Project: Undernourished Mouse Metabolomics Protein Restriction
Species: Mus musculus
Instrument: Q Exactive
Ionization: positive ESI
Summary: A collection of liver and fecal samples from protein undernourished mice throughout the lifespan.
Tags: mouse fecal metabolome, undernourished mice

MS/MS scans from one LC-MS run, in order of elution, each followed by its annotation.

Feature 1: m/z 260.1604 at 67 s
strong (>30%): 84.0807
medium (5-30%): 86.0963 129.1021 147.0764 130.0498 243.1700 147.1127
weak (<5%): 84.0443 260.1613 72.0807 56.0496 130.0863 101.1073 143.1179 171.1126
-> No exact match. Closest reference: Lysylvaline, CC(C)C(NC(=O)C(N)CCCCN)C(=O)O ([M+H]+ 246.1812), shifted by +13.9793 (+O -H2). That gives C11H21N3O4 ([M+H]+). The scaffold is a hypothesis.
Annotated peaks: m/z 260.1613 C11H22N3O4+ (precursor); m/z 147.1127 C6H15N2O2+; m/z 143.1179 C7H15N2O+; m/z 130.0863 C6H12NO2+; m/z 130.0498 C5H8NO3+; m/z 129.1021 C6H13N2O+; m/z 101.1073 C5H13N2+; m/z 86.0963 C5H12N+; m/z 84.0807 C5H10N+; m/z 84.0443 C4H6NO+; m/z 72.0807 C4H10N+; m/z 56.0496 C3H6N+

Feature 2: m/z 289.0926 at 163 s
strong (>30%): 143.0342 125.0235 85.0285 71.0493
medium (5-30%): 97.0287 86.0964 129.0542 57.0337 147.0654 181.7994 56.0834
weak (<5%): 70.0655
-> Formula C12H16O8 ([M+H]+), rings plus double bonds: 5. No structure assigned.
Annotated peaks: m/z 147.0654 C6H11O4+; m/z 143.0342 C6H7O4+; m/z 129.0542 C6H9O3+; m/z 125.0235 C6H5O3+; m/z 97.0287 C5H5O2+; m/z 85.0285 C4H5O2+; m/z 71.0493 C4H7O+; m/z 57.0337 C3H5O+

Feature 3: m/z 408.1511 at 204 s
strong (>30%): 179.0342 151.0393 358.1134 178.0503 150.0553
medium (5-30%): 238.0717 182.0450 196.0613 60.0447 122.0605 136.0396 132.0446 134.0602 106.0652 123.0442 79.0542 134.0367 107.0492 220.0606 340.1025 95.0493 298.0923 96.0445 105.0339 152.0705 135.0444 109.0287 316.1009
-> Ion formula C16H26NO11+; adduct and structure open. Likely class: Organooxygen compounds.
Annotated peaks: m/z 358.1134 C15H20NO9+ (loss of CH6O2); m/z 340.1025 C15H18NO8+ (loss of CH8O3); m/z 298.0923 C13H16NO7+; m/z 220.0606 C11H10NO4+; m/z 196.0613 C9H10NO4+; m/z 182.0450 C8H8NO4+; m/z 179.0342 C9H7O4+; m/z 178.0503 C9H8NO3+; m/z 152.0705 C8H10NO2+; m/z 151.0393 C8H7O3+; m/z 150.0553 C8H8NO2+; m/z 136.0396 C7H6NO2+; m/z 135.0444 C8H7O2+; m/z 134.0602 C8H8NO+; m/z 134.0367 C8H6O2+•; m/z 132.0446 C8H6NO+; m/z 123.0442 C7H7O2+; m/z 122.0605 C7H8NO+; m/z 109.0287 C6H5O2+; m/z 107.0492 C7H7O+; m/z 106.0652 C7H8N+; m/z 105.0339 C7H5O+; m/z 96.0445 C5H6NO+; m/z 95.0493 C6H7O+; m/z 79.0542 C6H7+; m/z 60.0447 C2H6NO+

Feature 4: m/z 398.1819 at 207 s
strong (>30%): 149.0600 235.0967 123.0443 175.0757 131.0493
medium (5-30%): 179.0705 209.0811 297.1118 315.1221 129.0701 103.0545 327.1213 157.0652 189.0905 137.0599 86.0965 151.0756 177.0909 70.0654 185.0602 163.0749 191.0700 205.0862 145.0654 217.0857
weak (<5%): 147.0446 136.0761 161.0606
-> C19H28NO8+; most likely C19H24O8 as [M+NH4]+. No structure assigned.
Annotated peaks: m/z 315.1221 C18H19O5+ (loss of CH9NO3); m/z 297.1118 C18H17O4+; m/z 235.0967 C13H15O4+; m/z 217.0857 C13H13O3+; m/z 209.0811 C11H13O4+; m/z 205.0862 C12H13O3+; m/z 191.0700 C11H11O3+; m/z 189.0905 C12H13O2+; m/z 185.0602 C12H9O2+; m/z 179.0705 C10H11O3+; m/z 177.0909 C11H13O2+; m/z 175.0757 C11H11O2+; m/z 163.0749 C10H11O2+; m/z 161.0606 C10H9O2+; m/z 157.0652 C11H9O+; m/z 151.0756 C9H11O2+; m/z 149.0600 C9H9O2+; m/z 147.0446 C9H7O2+; m/z 145.0654 C10H9O+; m/z 137.0599 C8H9O2+; m/z 131.0493 C9H7O+; m/z 129.0701 C10H9+; m/z 123.0443 C7H7O2+; m/z 103.0545 C8H7+

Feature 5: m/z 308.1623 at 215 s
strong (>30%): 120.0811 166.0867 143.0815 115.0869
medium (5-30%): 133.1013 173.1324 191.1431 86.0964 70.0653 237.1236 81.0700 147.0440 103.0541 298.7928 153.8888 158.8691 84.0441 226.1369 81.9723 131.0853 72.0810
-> C15H22N3O4+; most likely C15H21N3O4 as [M+H]+. No structure assigned.
Annotated peaks: m/z 237.1236 C12H17N2O3+ (loss of C3H5NO); m/z 191.1431 C13H19O+; m/z 173.1324 C13H17+; m/z 166.0867 C9H12NO2+; m/z 147.0440 C9H7O2+; m/z 143.0815 C6H11N2O2+; m/z 133.1013 C10H13+; m/z 131.0853 C10H11+; m/z 120.0811 C8H10N+; m/z 115.0869 C5H11N2O+; m/z 103.0541 C8H7+; m/z 86.0964 C5H12N+; m/z 84.0441 C4H6NO+; m/z 81.0700 C6H9+; m/z 72.0810 C4H10N+; m/z 70.0653 C4H8N+

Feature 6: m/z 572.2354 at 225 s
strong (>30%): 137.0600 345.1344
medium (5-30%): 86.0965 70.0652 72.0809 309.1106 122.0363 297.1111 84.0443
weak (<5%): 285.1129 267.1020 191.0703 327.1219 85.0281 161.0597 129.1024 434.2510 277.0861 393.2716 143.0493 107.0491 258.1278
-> Ion formula C26H38NO13+; adduct and structure open.
Annotated peaks: m/z 345.1344 C19H21O6+; m/z 297.1111 C18H17O4+; m/z 285.1129 C17H17O4+; m/z 267.1020 C17H15O3+; m/z 191.0703 C11H11O3+; m/z 137.0600 C8H9O2+

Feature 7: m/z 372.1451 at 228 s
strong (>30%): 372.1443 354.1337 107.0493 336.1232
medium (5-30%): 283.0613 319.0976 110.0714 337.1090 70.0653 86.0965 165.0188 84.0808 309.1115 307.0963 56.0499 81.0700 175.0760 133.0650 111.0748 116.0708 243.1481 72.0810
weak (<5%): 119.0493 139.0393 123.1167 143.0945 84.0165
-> C20H22NO6+; most likely C20H21NO6 as [M+H]+. No structure assigned.
Annotated peaks: m/z 372.1443 C20H22NO6+ (precursor); m/z 354.1337 C20H20NO5+ (loss of H2O); m/z 337.1090 C20H17O5+ (loss of H2O + NH3); m/z 336.1232 C20H18NO4+ (loss of 2 H2O); m/z 319.0976 C20H15O4+ (loss of 2 H2O + NH3); m/z 309.1115 C19H17O4+ (loss of CH5NO2); m/z 307.0963 C19H15O4+ (loss of CH7NO2); m/z 283.0613 C16H11O5+ (loss of C4H11NO); m/z 175.0760 C11H11O2+; m/z 165.0188 C8H5O4+; m/z 139.0393 C7H7O3+; m/z 133.0650 C9H9O+; m/z 123.1167 C9H15+; m/z 119.0493 C8H7O+; m/z 116.0708 C5H10NO2+; m/z 107.0493 C7H7O+; m/z 86.0965 C5H12N+; m/z 84.0808 C5H10N+; m/z 81.0700 C6H9+; m/z 72.0810 C4H10N+; m/z 70.0653 C4H8N+; m/z 56.0499 C3H6N+
Chance of each structure for C20H21NO6 [M+H]+: O=C1c2c(cc(O)c(C3CCCCN3)c2O)OC(c2ccc(O)cc2)C1O (in silico) (18%); none of these (82%)

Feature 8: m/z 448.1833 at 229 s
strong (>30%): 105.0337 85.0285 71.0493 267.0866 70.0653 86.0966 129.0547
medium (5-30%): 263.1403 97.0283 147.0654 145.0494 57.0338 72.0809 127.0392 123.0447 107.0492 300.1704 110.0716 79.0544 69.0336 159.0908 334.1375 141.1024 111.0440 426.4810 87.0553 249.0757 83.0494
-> Ion formula C19H30NO11+; adduct and structure open. Likely class: Organooxygen compounds.
Annotated peaks: m/z 267.0866 C13H15O6+; m/z 147.0654 C6H11O4+; m/z 145.0494 C6H9O4+; m/z 129.0547 C6H9O3+; m/z 127.0392 C6H7O3+; m/z 123.0447 C7H7O2+; m/z 111.0440 C6H7O2+; m/z 107.0492 C7H7O+; m/z 105.0337 C7H5O+; m/z 97.0283 C5H5O2+; m/z 85.0285 C4H5O2+; m/z 83.0494 C5H7O+; m/z 79.0544 C6H7+; m/z 71.0493 C4H7O+; m/z 69.0336 C4H5O+; m/z 57.0338 C3H5O+

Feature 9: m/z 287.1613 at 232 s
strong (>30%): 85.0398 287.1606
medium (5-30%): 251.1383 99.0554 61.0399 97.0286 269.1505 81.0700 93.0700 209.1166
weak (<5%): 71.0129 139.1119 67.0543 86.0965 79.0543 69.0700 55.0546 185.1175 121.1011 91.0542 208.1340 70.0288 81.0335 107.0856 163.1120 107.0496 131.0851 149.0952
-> Best ion formula, uncertain: C13H23N2O5+.
Annotated peaks: m/z 287.1606 C13H23N2O5+ (precursor); m/z 269.1505 C13H21N2O4+ (loss of H2O); m/z 251.1383 C13H19N2O3+ (loss of 2 H2O); m/z 209.1166 C12H17O3+ (loss of CH6N2O2); m/z 139.1119 C9H15O+; m/z 99.0554 C4H7N2O+; m/z 97.0286 C5H5O2+; m/z 93.0700 C7H9+; m/z 86.0965 C5H12N+; m/z 85.0398 C3H5N2O+; m/z 81.0700 C6H9+; m/z 79.0543 C6H7+; m/z 71.0129 C3H3O2+; m/z 69.0700 C5H9+; m/z 67.0543 C5H7+; m/z 55.0546 C4H7+

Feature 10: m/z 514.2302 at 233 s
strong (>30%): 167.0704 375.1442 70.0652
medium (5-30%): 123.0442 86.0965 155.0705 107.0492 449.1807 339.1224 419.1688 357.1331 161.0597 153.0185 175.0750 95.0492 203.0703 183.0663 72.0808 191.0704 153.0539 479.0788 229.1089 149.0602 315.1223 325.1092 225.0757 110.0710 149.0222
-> Ion formula C24H36NO11+; adduct and structure open.
Annotated peaks: m/z 449.1807 C23H29O9+ (loss of CH7NO2); m/z 419.1688 C22H27O8+ (loss of C2H9NO3); m/z 225.0757 C11H13O5+; m/z 203.0703 C12H11O3+; m/z 191.0704 C11H11O3+; m/z 183.0663 C9H11O4+; m/z 175.0750 C11H11O2+; m/z 167.0704 C9H11O3+; m/z 161.0597 C10H9O2+; m/z 155.0705 C8H11O3+; m/z 153.0539 C8H9O3+; m/z 153.0185 C7H5O4+; m/z 149.0602 C9H9O2+; m/z 123.0442 C7H7O2+; m/z 107.0492 C7H7O+; m/z 95.0492 C6H7O+

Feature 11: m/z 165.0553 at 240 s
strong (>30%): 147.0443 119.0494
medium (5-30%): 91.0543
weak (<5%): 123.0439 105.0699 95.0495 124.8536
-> Ion formula C9H9O3+; adduct and structure open. Likely class: Cinnamic acids and derivatives.
Annotated peaks: m/z 147.0443 C9H7O2+ (loss of H2O); m/z 123.0439 C7H7O2+ (loss of C2H2O); m/z 119.0494 C8H7O+ (loss of CH2O2); m/z 91.0543 C7H7+ (loss of C2H2O3)

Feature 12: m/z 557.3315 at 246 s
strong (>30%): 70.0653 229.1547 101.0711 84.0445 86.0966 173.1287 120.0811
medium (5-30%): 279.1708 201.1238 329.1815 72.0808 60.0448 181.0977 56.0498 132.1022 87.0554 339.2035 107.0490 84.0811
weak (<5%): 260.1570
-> C25H45N6O8+; most likely C25H44N6O8 as [M+H]+. No structure assigned.
Annotated peaks: m/z 329.1815 C14H25N4O5+; m/z 279.1708 C15H23N2O3+; m/z 229.1547 C11H21N2O3+; m/z 201.1238 C9H17N2O3+; m/z 181.0977 C9H13N2O2+; m/z 173.1287 C8H17N2O2+; m/z 132.1022 C6H14NO2+; m/z 120.0811 C8H10N+; m/z 107.0490 C7H7O+; m/z 101.0711 C4H9N2O+; m/z 87.0554 C3H7N2O+; m/z 86.0966 C5H12N+; m/z 84.0811 C5H10N+; m/z 84.0445 C4H6NO+; m/z 72.0808 C4H10N+; m/z 70.0653 C4H8N+; m/z 60.0448 C2H6NO+; m/z 56.0498 C3H6N+

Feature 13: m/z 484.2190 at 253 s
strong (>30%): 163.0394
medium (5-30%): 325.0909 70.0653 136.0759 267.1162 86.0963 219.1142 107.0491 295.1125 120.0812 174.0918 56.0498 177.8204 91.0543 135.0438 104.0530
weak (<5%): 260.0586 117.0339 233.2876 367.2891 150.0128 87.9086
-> Ion formula C23H34NO10+; adduct and structure open. Likely class: Cinnamic acids and derivatives.
Annotated peaks: m/z 325.0909 C15H17O8+; m/z 174.0918 C11H12NO+; m/z 163.0394 C9H7O3+; m/z 135.0438 C8H7O2+; m/z 117.0339 C8H5O+; m/z 107.0491 C7H7O+; m/z 91.0543 C7H7+

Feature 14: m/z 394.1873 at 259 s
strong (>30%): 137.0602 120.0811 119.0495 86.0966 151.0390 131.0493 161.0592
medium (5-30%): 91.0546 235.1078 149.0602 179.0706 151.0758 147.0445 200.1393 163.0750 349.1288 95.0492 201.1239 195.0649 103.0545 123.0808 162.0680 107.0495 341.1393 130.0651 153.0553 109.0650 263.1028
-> Ion formula C20H28NO7+; adduct and structure open.
Annotated peaks: m/z 349.1288 C18H21O7+ (loss of C2H7N); m/z 341.1393 C20H21O5+ (loss of 2 H2O + NH3); m/z 195.0649 C10H11O4+; m/z 179.0706 C10H11O3+; m/z 163.0750 C10H11O2+; m/z 162.0680 C10H10O2+•; m/z 161.0592 C10H9O2+; m/z 153.0553 C8H9O3+; m/z 151.0758 C9H11O2+; m/z 151.0390 C8H7O3+; m/z 149.0602 C9H9O2+; m/z 147.0445 C9H7O2+; m/z 137.0602 C8H9O2+; m/z 131.0493 C9H7O+; m/z 123.0808 C8H11O+; m/z 119.0495 C8H7O+; m/z 109.0650 C7H9O+; m/z 107.0495 C7H7O+; m/z 103.0545 C8H7+; m/z 95.0492 C6H7O+; m/z 91.0546 C7H7+

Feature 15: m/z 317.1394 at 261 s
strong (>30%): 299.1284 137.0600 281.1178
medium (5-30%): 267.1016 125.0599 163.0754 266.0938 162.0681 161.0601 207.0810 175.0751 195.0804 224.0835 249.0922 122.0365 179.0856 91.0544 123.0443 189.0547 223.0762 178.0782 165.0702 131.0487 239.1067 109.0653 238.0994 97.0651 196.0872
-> Ion formula C18H21O5+; adduct and structure open.
Annotated peaks: m/z 299.1284 C18H19O4+ (loss of H2O); m/z 281.1178 C18H17O3+ (loss of 2 H2O); m/z 267.1016 C17H15O3+ (loss of CH6O2); m/z 266.0938 C17H14O3+•; m/z 249.0922 C17H13O2+ (loss of CH8O3); m/z 239.1067 C16H15O2+ (loss of C2H6O3); m/z 223.0762 C15H11O2+ (loss of C3H10O3); m/z 207.0810 C15H11O+; m/z 195.0804 C14H11O+; m/z 189.0547 C11H9O3+; m/z 179.0856 C14H11+; m/z 175.0751 C11H11O2+; m/z 165.0702 C13H9+; m/z 163.0754 C10H11O2+; m/z 162.0681 C10H10O2+•; m/z 161.0601 C10H9O2+; m/z 137.0600 C8H9O2+; m/z 131.0487 C9H7O+; m/z 125.0599 C7H9O2+; m/z 123.0443 C7H7O2+; m/z 109.0653 C7H9O+; m/z 97.0651 C6H9O+; m/z 91.0544 C7H7+

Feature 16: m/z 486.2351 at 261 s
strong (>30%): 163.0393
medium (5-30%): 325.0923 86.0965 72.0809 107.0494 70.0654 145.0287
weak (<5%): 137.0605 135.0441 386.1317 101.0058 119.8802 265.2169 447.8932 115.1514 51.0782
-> C23H36NO10+; most likely C23H32O10 as [M+NH4]+. No structure assigned. Likely class: Cinnamic acids and derivatives.
Annotated peaks: m/z 325.0923 C15H17O8+; m/z 163.0393 C9H7O3+; m/z 145.0287 C9H5O2+; m/z 137.0605 C8H9O2+; m/z 107.0494 C7H7O+

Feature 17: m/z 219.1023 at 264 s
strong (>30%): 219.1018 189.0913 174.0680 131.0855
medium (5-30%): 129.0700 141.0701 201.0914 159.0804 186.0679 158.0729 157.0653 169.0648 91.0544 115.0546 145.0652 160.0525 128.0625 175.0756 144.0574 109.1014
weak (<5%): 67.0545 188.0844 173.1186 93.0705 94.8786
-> Ion formula C13H15O3+; adduct and structure open.
Annotated peaks: m/z 219.1018 C13H15O3+ (precursor); m/z 201.0914 C13H13O2+ (loss of H2O); m/z 189.0913 C12H13O2+ (loss of CH2O); m/z 186.0679 C12H10O2+•; m/z 175.0756 C11H11O2+ (loss of C2H4O); m/z 174.0680 C11H10O2+•; m/z 169.0648 C12H9O+ (loss of CH6O2); m/z 160.0525 C10H8O2+•; m/z 159.0804 C11H11O+ (loss of C2H4O2); m/z 158.0729 C11H10O+•; m/z 157.0653 C11H9O+ (loss of C2H6O2); m/z 145.0652 C10H9O+ (loss of C3H6O2); m/z 141.0701 C11H9+ (loss of C2H6O3); m/z 131.0855 C10H11+ (loss of C3H4O3); m/z 129.0700 C10H9+ (loss of C3H6O3); m/z 128.0625 C10H8+•; m/z 115.0546 C9H7+; m/z 93.0705 C7H9+; m/z 91.0544 C7H7+; m/z 67.0545 C5H7+

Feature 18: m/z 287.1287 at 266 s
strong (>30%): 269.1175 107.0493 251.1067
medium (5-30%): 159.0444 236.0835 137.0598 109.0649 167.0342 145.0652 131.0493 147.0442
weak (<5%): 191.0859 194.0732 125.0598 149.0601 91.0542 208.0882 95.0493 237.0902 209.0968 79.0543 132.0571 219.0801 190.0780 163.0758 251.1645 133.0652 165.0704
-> Ion formula C17H19O4+; adduct and structure open.
Annotated peaks: m/z 269.1175 C17H17O3+ (loss of H2O); m/z 251.1067 C17H15O2+ (loss of 2 H2O); m/z 191.0859 C15H11+ (loss of C2H8O4); m/z 167.0342 C8H7O4+; m/z 159.0444 C10H7O2+; m/z 149.0601 C9H9O2+; m/z 147.0442 C9H7O2+; m/z 145.0652 C10H9O+; m/z 137.0598 C8H9O2+; m/z 131.0493 C9H7O+; m/z 125.0598 C7H9O2+; m/z 109.0649 C7H9O+; m/z 107.0493 C7H7O+; m/z 95.0493 C6H7O+; m/z 91.0542 C7H7+

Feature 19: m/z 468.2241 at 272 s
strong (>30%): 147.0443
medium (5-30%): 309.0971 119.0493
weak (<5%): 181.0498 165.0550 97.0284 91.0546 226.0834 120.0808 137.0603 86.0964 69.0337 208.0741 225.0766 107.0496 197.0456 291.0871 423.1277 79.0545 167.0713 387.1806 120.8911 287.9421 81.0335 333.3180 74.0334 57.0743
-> C23H34NO9+; most likely C23H30O9 as [M+NH4]+. No structure assigned.
Annotated peaks: m/z 309.0971 C15H17O7+; m/z 181.0498 C9H9O4+; m/z 165.0550 C9H9O3+; m/z 147.0443 C9H7O2+; m/z 119.0493 C8H7O+

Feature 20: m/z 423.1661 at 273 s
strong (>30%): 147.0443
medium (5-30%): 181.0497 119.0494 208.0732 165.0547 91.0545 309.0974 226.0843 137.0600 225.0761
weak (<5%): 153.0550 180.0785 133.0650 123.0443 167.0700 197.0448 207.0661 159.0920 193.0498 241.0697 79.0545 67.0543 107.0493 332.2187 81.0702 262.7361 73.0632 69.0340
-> C21H27O9+; most likely C21H26O9 as [M+H]+. No structure assigned. Likely class: Cinnamic acids and derivatives.
Annotated peaks: m/z 309.0974 C15H17O7+; m/z 225.0761 C11H13O5+; m/z 208.0732 C11H12O4+•; m/z 181.0497 C9H9O4+; m/z 165.0547 C9H9O3+; m/z 147.0443 C9H7O2+; m/z 137.0600 C8H9O2+; m/z 119.0494 C8H7O+; m/z 91.0545 C7H7+
Chance of each structure for C21H26O9 [M+H]+: O=C(C=Cc1ccc(O)cc1)OC1C(CO)OC(OC2CC=CCC2O)C(O)C1O (in silico) (5%); O=C(C=Cc1ccc(O)cc1)OC1C(OC2CC=CCC2O)OC(CO)C(O)C1O (4%); O=C(C=Cc1ccc(O)cc1)OC1C(O)C(CO)OC(OC2CC=CCC2O)C1O (in silico) (3%); none of these (88%)
